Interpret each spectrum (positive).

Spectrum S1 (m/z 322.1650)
86.097 999 C5H12N+
258.149 881 C16H20NO2+ (CH2O2 + H2O lost)
120.081 608 C8H10N+
145.065 392 C10H9O+
173.060 313 C11H9O2+
132.102 237 C6H14NO2+
190.087 234 C11H12NO2+
166.086 126 C9H12NO2+
117.070 108 C9H9+
299.062 99
-> Likely formula C17H23NO5 ([M+H]+, ion C17H24NO5+). Confidence 0.99. RT 4.0 min.
Candidates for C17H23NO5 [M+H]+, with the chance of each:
CCC(C)C(NC(=O)CC(Cc1ccccc1)C(=O)O)C(=O)O (in silico) (12%)
CCC(C)C(NC(=O)C(CC(=O)O)Cc1ccccc1)C(=O)O (in silico) (6%)
not listed (82%)

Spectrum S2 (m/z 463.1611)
320.103 999 C18H14N3O3+
309.087 746 C17H13N2O4+
263.081 496 C16H11N2O2+
281.092 323 C16H13N2O3+
348.098 163 C19H14N3O4+
-> Likely formula C24H22N4O6 ([M+H]+, ion C24H23N4O6+). Confidence 0.93. RT 4.0 min.
Candidates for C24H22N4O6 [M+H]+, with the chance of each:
O=C(NCC(=O)N1CCCC1C(=O)O)c1cc2c([nH]c3ccccc32)c(-c2ccc(CO)o2)n1 (in silico) (20%)
not listed (80%)

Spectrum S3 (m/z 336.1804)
136.076 999 C8H10NO+
182.081 501 C9H12NO3+
165.055 440 C9H9O3+
109.101 182
67.055 168 C5H7+
123.044 61 C7H7O2+
119.049 54 C8H7O+
290.172 45
147.044 45 C9H7O2+
308.127 40
-> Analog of Tyr-C9:0 (CCCCCCCCC(=O)NC(Cc1ccc(O)cc1)C(=O)O); mass difference +13.9793, +O -H2. That gives C18H25NO5 ([M+H]+). Reads as CH2 oxidized to a carbonyl. The formula is firmer than the structure. RT 4.1 min.

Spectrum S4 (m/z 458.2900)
136.076 999 C8H10NO+
165.055 308 C9H9O3+
182.081 301 C9H12NO3+
86.097 186 C5H12N+
168.102 109 C9H14NO2+
74.097 106 C4H12N+
327.097 83
91.055 73 C7H7+
277.217 71 C18H29O2+
299.102 70
-> Likely formula C27H39NO5 ([M+H]+, ion C27H40NO5+). Confidence 0.88. RT 4.1 min.

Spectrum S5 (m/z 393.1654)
120.081 999 C8H10N+
216.102 274 C13H14NO2+
136.076 228 C8H10NO+
88.040 224 C3H6NO2+
134.045 170 C4H8NO4+
85.065 169 C5H9O+
72.081 159 C4H10N+
165.055 140 C9H9O3+
244.097 136 C14H14NO3+
166.086 110 C9H12NO2+
-> Likely formula C19H24N2O7 ([M+H]+, ion C19H25N2O7+). Likely class: Carboxylic acids and derivatives. Confidence 0.95. RT 4.1 min.

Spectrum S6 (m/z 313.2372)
149.060 999 C9H9O2+
67.055 615 C5H7+
81.071 566 C6H9+
109.102 555 C8H13+
69.071 544 C5H9+
97.102 508 C7H13+
93.070 462 C7H9+
95.086 460 C7H11+
277.215 408
139.112 390 C9H15O+
-> Composition C18H33O4+; not identified further. Confidence 1.00. RT 4.1 min.

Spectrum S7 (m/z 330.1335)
200.071 999 C12H10NO2+
216.065 872 C12H10NO3+
86.097 488 C5H12N+
69.070 342 C5H9+
161.060 241 C10H9O2+
189.054 196 C11H9O3+
284.127 135
188.070 129 C11H10NO2+
214.086 91 C13H12NO2+
284.064 84
-> Composition C18H20NO5+; not identified further. Confidence 1.00. RT 4.1 min.

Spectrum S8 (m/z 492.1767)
309.087 999 C17H13N2O4+
327.098 452 C17H15N2O5+
299.102 320
474.166 317 C26H24N3O6+ (H2O lost)
291.076 262
281.092 137 C16H13N2O3+
227.082 128 C13H11N2O2+
74.097 122 C4H12N+
255.076 111 C14H11N2O3+
251.081 111 C15H11N2O2+
-> Likely formula C26H25N3O7 ([M+H]+, ion C26H26N3O7+). Confidence 0.98. RT 4.2 min.

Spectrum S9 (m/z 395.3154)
81.070 999 C6H9+
95.086 846 C7H11+
67.055 730 C5H7+
57.071 692 C4H9+
147.117 595 C11H15+
133.101 529 C10H13+
121.101 484 C9H13+
93.070 473 C7H9+
119.086 429 C9H11+
109.101 400 C8H13+
-> Composition C24H43O4+; not identified further. Confidence 0.98. RT 4.2 min.

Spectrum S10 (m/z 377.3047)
81.070 999 C6H9+
95.086 918 C7H11+
67.055 903 C5H7+
57.071 893 C4H9+
133.101 747 C10H13+
147.117 651 C11H15+
121.101 625 C9H13+
93.070 596 C7H9+
119.086 593 C9H11+
109.101 530 C8H13+
-> Composition C24H41O3+; not identified further. Confidence 1.00. RT 4.2 min.

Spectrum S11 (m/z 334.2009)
120.081 999 C8H10N+
166.086 511 C9H12NO2+
123.117 149
288.137 99
91.054 98 C7H7+
81.070 85 C6H9+
170.027 60
133.101 56 C10H13+
288.195 56
187.133 55
-> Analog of 3-hydroxyundecanoyl phenylalanine (CCCCCCCCC(O)CC(=O)NC(Cc1ccccc1)C(=O)O); mass difference -16.0313, -CH4. That gives C19H27NO4 ([M+H]+). The formula is firmer than the structure. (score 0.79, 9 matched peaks). RT 4.2 min.

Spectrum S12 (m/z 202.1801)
174.185 999 C10H24NO+ (CO lost)
202.180 587 C11H24NO2+ (precursor)
184.170 382 C11H22NO+ (H2O lost)
72.045 243 C3H6NO+
57.071 226 C4H9+
71.086 195 C5H11+
62.061 188 C2H8NO+
156.175 157 C10H22N+ (CH2O2 lost)
58.066 44 C3H8N+
-> Likely formula C11H23NO2 ([M+H]+, ion C11H24NO2+). Confidence 0.99. RT 4.2 min.
Candidates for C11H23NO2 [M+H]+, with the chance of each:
CCCCCCCCN(C=O)CCO (in silico) (19%)
not listed (81%)

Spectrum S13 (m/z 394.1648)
304.133 999 C20H18NO2+ (C3H6O3 lost)
316.133 618 C21H18NO2+ (C2H6O3 lost)
334.143 493 C21H20NO3+ (C2H4O2 lost)
91.055 440 C7H7+
330.149 362 C22H20NO2+ (CH2O2 + H2O lost)
103.039 330 C4H7O3+
288.138 314
258.128 304 C19H16N+
168.081 289 C12H10N+
292.133 285 C19H18NO2+
-> Composition C23H24NO5+; not identified further. Confidence 0.98. RT 4.2 min.

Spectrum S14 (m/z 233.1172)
111.044 999 C6H7O2+
233.117 226 C14H17O3+ (precursor)
68.998 193 C3HO2+
169.101 123 C13H13+ (CH2O2 + H2O lost)
91.055 122 C7H7+
129.070 71 C10H9+
187.112 68 C13H15O+ (CH2O2 lost)
143.085 65 C11H11+ (C3H6O3 lost)
155.049 61 C11H7O+ (C3H10O2 lost)
105.070 55 C8H9+
-> Composition C14H17O3+; not identified further. Confidence 1.00. RT 4.3 min.

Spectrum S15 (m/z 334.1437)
334.143 999 C21H20NO3+ (precursor)
288.138 800 C20H18NO+ (CH2O2 lost)
185.084 603 C12H11NO+•
91.055 530 C7H7+
156.081 365 C11H10N+
260.143 347 C19H18N+ (C2H2O3 lost)
168.081 332 C12H10N+
103.055 209 C8H7+
270.127 182 C20H16N+ (CH2O2 + H2O lost)
107.050 166 C7H7O+
-> Composition C21H20NO3+; not identified further. Confidence 1.00. Possibly an in-source product of S13. RT 4.3 min.

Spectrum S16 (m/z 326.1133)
227.081 999 C13H11N2O2+ (C4H5NO2 lost)
255.076 785 C14H11N2O3+ (C3H5NO lost)
217.843 145
228.138 90
213.065 85 C12H9N2O2+
256.133 76
326.111 72 C17H16N3O4+ (precursor)
181.076 56 C12H9N2+
185.071 55 C11H9N2O+
86.097 51
-> Likely formula C17H15N3O4 ([M+H]+, ion C17H16N3O4+). Confidence 0.98. RT 4.3 min.
Candidates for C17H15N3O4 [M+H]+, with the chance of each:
CC(=O)c1nc(C(=O)NC(C)C(=O)O)cc2c1[nH]c1ccccc12 (in silico) (21%)
not listed (79%)

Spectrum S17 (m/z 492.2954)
136.076 999 C8H10NO+
182.081 678 C9H12NO3+
217.784 406
165.054 384 C9H9O3+
293.212 142 C18H29O3+
74.097 109 C4H12N+
133.065 97 C9H9O+
290.175 84 C17H24NO3+
109.101 81 C8H13+
456.275 66 C27H38NO5+ (2 H2O lost)
-> Likely formula C27H41NO7 ([M+H]+, ion C27H42NO7+). Confidence 0.92. RT 4.3 min.

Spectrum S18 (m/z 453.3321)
453.331 999 C25H45N2O5+ (precursor)
164.107 447 C10H14NO+
253.154 416 C13H21N2O3+
254.211 326 C15H28NO2+
136.112 147 C9H14N+
98.060 125 C5H8NO+
435.322 71 C25H43N2O4+ (H2O lost)
198.112 59 C10H16NO3+
222.907 54
83.049 54 C5H7O+
-> Composition C25H45N2O5+; not identified further. Confidence 0.96. RT 4.4 min.

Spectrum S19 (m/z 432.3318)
126.091 999
97.065 353 C6H9O+
82.066 201
114.092 170
108.081 149
79.055 127 C6H7+
96.081 93
144.101 81
95.086 72 C7H11+
81.070 71 C6H9+
-> Best ion formula, uncertain: C23H46NO6+. Confidence 0.51. RT 4.4 min.

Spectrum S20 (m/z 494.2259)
494.226 999 C25H33N3NaO6+ (precursor)
397.173 633 C20H26N2NaO5+ (C5H7NO lost)
284.089 321
351.167 175 C18H25NO6+•
138.053 140 C5H9NNaO2+
54.913 37
120.081 30 C8H10N+
216.103 26 C13H14NO2+
466.228 26
379.164 23
-> Likely formula C25H33N3O6 ([M+Na]+, ion C25H33N3NaO6+). Confidence 0.95. RT 4.4 min.

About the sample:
Listed for the study as a whole: Botrytis cinerea, Bacillus subtilis
Acquired on: Q Exactive HF
Study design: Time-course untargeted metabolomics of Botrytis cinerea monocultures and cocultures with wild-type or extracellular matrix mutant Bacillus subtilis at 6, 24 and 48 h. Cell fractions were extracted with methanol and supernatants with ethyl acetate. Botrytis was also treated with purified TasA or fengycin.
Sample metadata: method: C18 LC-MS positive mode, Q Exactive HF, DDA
Title: Botrytis-Bacillus - Interaction
Tags: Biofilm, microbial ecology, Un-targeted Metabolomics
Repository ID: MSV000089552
